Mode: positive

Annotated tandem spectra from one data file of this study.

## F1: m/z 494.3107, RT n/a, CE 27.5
    55.0550 / 16 C4H7+
    57.0706 / 2
    67.0551 / 2
    69.0706 / 6 C5H9+
    83.0497 / 24 C5H7O+
    91.0545 / 6 C7H7+
    101.0598 / 2
    105.0702 / 15 C8H9+
    107.0858 / 4 C8H11+
    115.0544 / 7 C9H7+
    117.0700 / 4 C9H9+
    119.0857 / 12 C9H11+
    128.0619 / 35 C10H8+•
    129.0700 / 32 C10H9+
    131.0855 / 8 C10H11+
    133.1013 / 5 C10H13+
    141.0694 / 8 C11H9+
    142.0776 / 29 C11H10+•
    143.0854 / 100 C11H11+
    145.0653 / 2
    145.1013 / 9 C11H13+
    155.0605 / 5
    155.0852 / 5 C12H11+
    156.0934 / 5
    157.1010 / 72 C12H13+
    158.1056 / 2
    159.1165 / 3
    161.0962 / 4 C11H13O+
    161.1320 / 7 C12H17+
    169.1013 / 3
    170.1080 / 2
    171.1164 / 3
    175.1118 / 2
    184.1248 / 5
    199.1480 / 91 C15H19+
    217.1588 / 5 C15H21O+
C27H44NO7+; most likely C27H40O7 as [M+NH4]+. No structure assigned. Confidence 0.97.
Chance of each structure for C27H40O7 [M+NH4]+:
- CC=C(C)C(=O)OC1CC(C)=CC(OC(=O)C(C)=CC)C2(C)C(OC(C)=O)CC(O)(C(C)C)C12 31%
- CC=C(C)C(=O)OC1CC(C)=CC(OC(C)=O)C2(C)C(OC(=O)C(C)=CC)CC(O)(C(C)C)C12 6%
- not listed 63%

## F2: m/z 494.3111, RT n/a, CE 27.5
    55.0552 / 14 C4H7+
    57.0706 / 7 C4H9+
    71.0863 / 6 C5H11+
    83.0497 / 19 C5H7O+
    91.0546 / 17 C7H7+
    95.0659 / 6
    105.0703 / 11 C8H9+
    117.0701 / 11 C9H9+
    128.0622 / 25 C10H8+•
    129.0703 / 14 C10H9+
    131.0856 / 10 C10H11+
    141.0693 / 7 C11H9+
    142.0775 / 17 C11H10+•
    143.0855 / 100 C11H11+
    157.1013 / 57 C12H13+
    159.1174 / 8 C12H15+
    161.0956 / 28 C11H13O+
    199.1476 / 50 C15H19+
    217.1583 / 29 C15H21O+
    372.2099 / 6
C27H44NO7+; most likely C27H40O7 as [M+NH4]+. No structure assigned. Confidence 0.99.
Chance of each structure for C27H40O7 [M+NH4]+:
- CC=C(C)C(=O)OC1CC(C)=CC(OC(=O)C(C)=CC)C2(C)C(OC(C)=O)CC(O)(C(C)C)C12 31%
- CC=C(C)C(=O)OC1CC(C)=CC(OC(C)=O)C2(C)C(OC(=O)C(C)=CC)CC(O)(C(C)C)C12 6%
- not listed 63%

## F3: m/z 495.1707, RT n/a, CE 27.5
    65.0393 / 3
    69.0341 / 3
    81.0339 / 3
    85.0290 / 4 C4H5O2+
    95.0497 / 2
    140.0468 / 5
    155.0697 / 2
    171.0650 / 5 C8H11O4+
    181.0494 / 100 C9H9O4+
    182.0532 / 2
    199.0604 / 3
    205.0474 / 4
    297.0758 / 2
    325.0919 / 4
    343.1024 / 4 C15H19O9+
C20H31O14+; most likely C20H30O14 as [M+H]+. No structure assigned. Likely class: Tannins. Confidence 0.99.
